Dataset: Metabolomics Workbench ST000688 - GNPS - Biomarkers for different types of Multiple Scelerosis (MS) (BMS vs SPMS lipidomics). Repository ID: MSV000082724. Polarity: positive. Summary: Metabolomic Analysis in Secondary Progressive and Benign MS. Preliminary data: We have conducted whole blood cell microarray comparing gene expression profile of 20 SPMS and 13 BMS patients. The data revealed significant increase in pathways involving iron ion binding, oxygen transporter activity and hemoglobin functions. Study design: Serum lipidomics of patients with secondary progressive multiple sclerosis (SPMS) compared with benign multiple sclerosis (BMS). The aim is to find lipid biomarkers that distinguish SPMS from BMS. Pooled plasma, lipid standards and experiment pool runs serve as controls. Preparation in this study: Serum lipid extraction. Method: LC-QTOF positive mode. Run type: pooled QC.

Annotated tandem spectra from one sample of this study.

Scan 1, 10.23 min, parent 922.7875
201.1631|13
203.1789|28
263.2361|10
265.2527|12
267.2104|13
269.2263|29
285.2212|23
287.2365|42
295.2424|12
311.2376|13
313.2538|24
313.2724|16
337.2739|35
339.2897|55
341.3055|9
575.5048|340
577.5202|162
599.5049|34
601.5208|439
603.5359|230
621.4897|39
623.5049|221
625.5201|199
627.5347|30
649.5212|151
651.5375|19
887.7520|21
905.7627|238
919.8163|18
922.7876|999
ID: The ion is C59H104NO6+. Class: Glycerolipids.
Peak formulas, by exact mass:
922.7876 C59H104NO6+ (precursor)
905.7627 C59H101O6+ (NH3 lost)
887.7520 C59H99O5+ (H2O + NH3 lost)
651.5375 C43H71O4+
649.5212 C43H69O4+
627.5347 C41H71O4+
625.5201 C41H69O4+
623.5049 C41H67O4+
621.4897 C41H65O4+
603.5359 C39H71O4+
599.5049 C39H67O4+
577.5202 C37H69O4+
575.5048 C37H67O4+
339.2897 C21H39O3+
337.2739 C21H37O3+
313.2538 C22H33O+
287.2365 C20H31O+
285.2212 C20H29O+
269.2263 C20H29+
203.1789 C15H23+

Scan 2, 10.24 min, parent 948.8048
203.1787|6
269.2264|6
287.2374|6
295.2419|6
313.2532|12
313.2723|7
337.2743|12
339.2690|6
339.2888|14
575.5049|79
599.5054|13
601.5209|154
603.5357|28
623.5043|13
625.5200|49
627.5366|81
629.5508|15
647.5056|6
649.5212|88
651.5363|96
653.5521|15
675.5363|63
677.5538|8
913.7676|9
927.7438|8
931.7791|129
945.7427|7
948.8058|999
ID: The ion is C61H106NO6+. Class: Glycerolipids.
Peak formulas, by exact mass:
948.8058 C61H106NO6+ (precursor)
931.7791 C61H103O6+ (NH3 lost)
913.7676 C61H101O5+ (H2O + NH3 lost)
677.5538 C45H73O4+
675.5363 C45H71O4+
653.5521 C43H73O4+
651.5363 C43H71O4+
649.5212 C43H69O4+
629.5508 C41H73O4+
625.5200 C41H69O4+
623.5043 C41H67O4+
603.5357 C39H71O4+
575.5049 C37H67O4+
339.2888 C21H39O3+
337.2743 C21H37O3+
313.2723 C19H37O3+
313.2532 C22H33O+
295.2419 C22H31+

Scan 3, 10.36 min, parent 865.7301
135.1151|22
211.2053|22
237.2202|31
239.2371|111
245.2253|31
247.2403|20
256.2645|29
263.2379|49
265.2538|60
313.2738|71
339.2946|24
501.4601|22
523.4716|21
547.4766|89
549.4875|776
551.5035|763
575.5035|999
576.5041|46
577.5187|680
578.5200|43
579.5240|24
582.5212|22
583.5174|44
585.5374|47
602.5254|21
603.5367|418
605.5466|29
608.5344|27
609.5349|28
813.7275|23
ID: Best ion formula, uncertain: C54H98NaO6+.
Peak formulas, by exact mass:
603.5367 C39H71O4+
313.2738 C19H37O3+
265.2538 C18H33O+
263.2379 C18H31O+
239.2371 C16H31O+

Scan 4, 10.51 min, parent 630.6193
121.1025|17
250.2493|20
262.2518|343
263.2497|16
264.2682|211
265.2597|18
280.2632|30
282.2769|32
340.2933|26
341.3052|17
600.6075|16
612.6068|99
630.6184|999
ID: Lipid: Cer 42:2;O2 (C42H81NO3, [M+H-H2O]+).
Peak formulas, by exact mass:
630.6184 C42H80NO2+ (precursor)
612.6068 C42H78NO+ (H2O lost)
600.6075 C41H78NO+ (CH2O lost)
282.2769 C18H36NO+
280.2632 C18H34NO+
264.2682 C18H34N+
262.2518 C18H32N+

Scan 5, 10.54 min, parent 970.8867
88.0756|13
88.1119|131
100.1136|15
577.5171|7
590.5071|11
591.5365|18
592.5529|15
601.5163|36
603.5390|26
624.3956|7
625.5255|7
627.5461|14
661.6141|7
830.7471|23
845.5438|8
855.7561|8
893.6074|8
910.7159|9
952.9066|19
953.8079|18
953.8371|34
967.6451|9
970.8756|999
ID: The ion is C62H116NO6+. Class: Glycerolipids.
Peak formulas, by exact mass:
970.8756 C62H116NO6+ (precursor)
661.6141 C43H81O4+
601.5163 C39H69O4+
592.5529 C42H72O+•
591.5365 C38H71O4+
577.5171 C37H69O4+

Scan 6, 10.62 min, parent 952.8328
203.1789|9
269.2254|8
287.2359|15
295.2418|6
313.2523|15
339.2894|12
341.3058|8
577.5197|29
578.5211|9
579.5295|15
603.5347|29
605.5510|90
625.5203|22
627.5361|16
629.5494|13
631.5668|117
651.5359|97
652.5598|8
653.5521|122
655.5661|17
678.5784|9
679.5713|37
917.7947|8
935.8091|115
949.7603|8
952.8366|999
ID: The ion is C61H110NO6+. Class: Glycerolipids.
Peak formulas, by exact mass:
952.8366 C61H110NO6+ (precursor)
935.8091 C61H107O6+ (NH3 lost)
917.7947 C61H105O5+ (H2O + NH3 lost)
679.5713 C41H77NO6+•
655.5661 C43H75O4+
653.5521 C43H73O4+
651.5359 C43H71O4+
631.5668 C41H75O4+
629.5494 C41H73O4+
627.5361 C41H71O4+
625.5203 C41H69O4+
605.5510 C39H73O4+
603.5347 C39H71O4+
577.5197 C37H69O4+
341.3058 C21H41O3+
339.2894 C21H39O3+
313.2523 C22H33O+
295.2418 C22H31+
287.2359 C20H31O+
269.2254 C20H29+
203.1789 C15H23+

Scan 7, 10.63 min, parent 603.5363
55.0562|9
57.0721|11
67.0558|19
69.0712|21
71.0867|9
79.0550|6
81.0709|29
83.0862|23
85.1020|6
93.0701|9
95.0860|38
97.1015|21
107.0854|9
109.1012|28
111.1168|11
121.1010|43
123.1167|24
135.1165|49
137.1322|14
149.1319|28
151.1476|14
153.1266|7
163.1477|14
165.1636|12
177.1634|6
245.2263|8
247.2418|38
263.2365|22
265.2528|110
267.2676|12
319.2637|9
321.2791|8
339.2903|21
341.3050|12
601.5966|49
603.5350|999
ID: C39H71O4+; most likely C39H72O5 as [M+H-H2O]+. No structure assigned. Class: Glycerolipids.
Peak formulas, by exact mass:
603.5350 C39H71O4+ (precursor)
341.3050 C21H41O3+
339.2903 C21H39O3+
321.2791 C21H37O2+
319.2637 C21H35O2+
267.2676 C18H35O+
265.2528 C18H33O+
263.2365 C18H31O+
247.2418 C18H31+
245.2263 C18H29+
177.1634 C13H21+
165.1636 C12H21+
163.1477 C12H19+
153.1266 C10H17O+
151.1476 C11H19+
149.1319 C11H17+
137.1322 C10H17+
135.1165 C10H15+
123.1167 C9H15+
121.1010 C9H13+
111.1168 C8H15+
109.1012 C8H13+
107.0854 C8H11+
97.1015 C7H13+
95.0860 C7H11+
93.0701 C7H9+
85.1020 C6H13+
83.0862 C6H11+
81.0709 C6H9+
79.0550 C6H7+

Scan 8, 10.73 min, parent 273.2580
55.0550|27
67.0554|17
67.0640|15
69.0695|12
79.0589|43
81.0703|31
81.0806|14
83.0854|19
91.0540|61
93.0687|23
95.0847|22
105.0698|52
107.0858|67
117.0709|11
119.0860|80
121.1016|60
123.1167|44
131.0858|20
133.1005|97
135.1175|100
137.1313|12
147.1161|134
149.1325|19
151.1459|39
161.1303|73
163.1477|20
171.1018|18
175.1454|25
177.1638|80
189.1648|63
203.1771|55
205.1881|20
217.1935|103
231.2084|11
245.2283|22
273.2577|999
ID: Best ion formula, uncertain: C20H33+.
Peak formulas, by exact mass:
273.2577 C20H33+ (precursor)
217.1935 C16H25+ (C4H8 lost)
189.1648 C14H21+ (C6H12 lost)
177.1638 C13H21+ (C7H12 lost)
163.1477 C12H19+
149.1325 C11H17+
147.1161 C11H15+
137.1313 C10H17+
135.1175 C10H15+
133.1005 C10H13+
131.0858 C10H11+
123.1167 C9H15+
121.1016 C9H13+
119.0860 C9H11+
117.0709 C9H9+
107.0858 C8H11+
105.0698 C8H9+
95.0847 C7H11+
93.0687 C7H9+
91.0540 C7H7+
83.0854 C6H11+
81.0703 C6H9+
69.0695 C5H9+
55.0550 C4H7+

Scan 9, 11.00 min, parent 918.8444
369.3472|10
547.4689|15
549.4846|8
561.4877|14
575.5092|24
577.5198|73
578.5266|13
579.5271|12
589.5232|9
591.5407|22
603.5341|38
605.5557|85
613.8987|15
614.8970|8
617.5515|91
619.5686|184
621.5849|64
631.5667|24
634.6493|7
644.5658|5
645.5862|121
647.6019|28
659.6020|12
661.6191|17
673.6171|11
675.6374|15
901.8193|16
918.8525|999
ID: The ion is C58H112NO6+. Class: Glycerolipids.
Peak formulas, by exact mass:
918.8525 C58H112NO6+ (precursor)
901.8193 C58H109O6+ (NH3 lost)
631.5667 C41H75O4+
621.5849 C40H77O4+
619.5686 C40H75O4+
617.5515 C40H73O4+
603.5341 C39H71O4+
577.5198 C37H69O4+
561.4877 C36H65O4+
549.4846 C35H65O4+
547.4689 C35H63O4+

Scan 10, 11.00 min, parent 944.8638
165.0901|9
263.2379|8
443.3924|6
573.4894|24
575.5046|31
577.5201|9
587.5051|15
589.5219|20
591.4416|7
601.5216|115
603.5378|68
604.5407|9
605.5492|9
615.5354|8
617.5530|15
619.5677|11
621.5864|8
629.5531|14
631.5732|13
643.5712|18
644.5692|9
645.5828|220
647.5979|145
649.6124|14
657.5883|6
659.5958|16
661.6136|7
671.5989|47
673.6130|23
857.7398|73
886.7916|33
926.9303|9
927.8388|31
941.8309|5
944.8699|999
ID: The ion is C60H114NO6+. Class: Glycerolipids.
Peak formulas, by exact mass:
944.8699 C60H114NO6+ (precursor)
927.8388 C60H111O6+ (NH3 lost)
886.7916 C57H106O6+•
673.6130 C44H81O4+
671.5989 C44H79O4+
659.5958 C43H79O4+
649.6124 C42H81O4+
647.5979 C42H79O4+
645.5828 C42H77O4+
629.5531 C41H73O4+
619.5677 C40H75O4+
617.5530 C40H73O4+
605.5492 C39H73O4+
603.5378 C39H71O4+
601.5216 C39H69O4+
589.5219 C38H69O4+
587.5051 C38H67O4+
575.5046 C37H67O4+
573.4894 C37H65O4+
165.0901 C10H13O2+

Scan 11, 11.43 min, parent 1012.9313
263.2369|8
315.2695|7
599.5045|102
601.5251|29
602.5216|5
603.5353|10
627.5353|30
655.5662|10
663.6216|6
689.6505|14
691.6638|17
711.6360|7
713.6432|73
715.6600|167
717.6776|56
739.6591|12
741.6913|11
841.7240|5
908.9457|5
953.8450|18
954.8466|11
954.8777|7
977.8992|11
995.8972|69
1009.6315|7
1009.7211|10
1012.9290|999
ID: [M+NH4]+ of TG 62:4, C65H118O6 (rule-based lipid annotation).
Peak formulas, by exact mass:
1012.9290 C65H122NO6+ (precursor)
995.8972 C65H119O6+ (NH3 lost)
954.8466 C61H112NO6+ (C4H10 lost)
953.8450 C62H113O6+ (C3H9N lost)
741.6913 C46H93O6+
739.6591 C49H87O4+
717.6776 C47H89O4+
715.6600 C47H87O4+
713.6432 C47H85O4+
655.5662 C43H75O4+
627.5353 C41H71O4+
603.5353 C39H71O4+
599.5045 C39H67O4+
315.2695 C22H35O+
263.2369 C18H31O+

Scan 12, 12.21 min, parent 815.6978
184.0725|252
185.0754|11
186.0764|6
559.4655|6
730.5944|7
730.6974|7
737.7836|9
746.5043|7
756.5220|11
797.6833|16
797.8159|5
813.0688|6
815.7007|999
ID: [M+H]+ of SM 42:1;O2, C47H95N2O6P (rule-based lipid annotation).
Peak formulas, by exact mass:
815.7007 C47H96N2O6P+ (precursor)
797.6833 C47H94N2O5P+ (H2O lost)
184.0725 C5H15NO4P+

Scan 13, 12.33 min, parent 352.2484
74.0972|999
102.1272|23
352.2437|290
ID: The ion is C20H34NO4+.
Peak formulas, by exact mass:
352.2437 C20H34NO4+ (precursor)
74.0972 C4H12N+
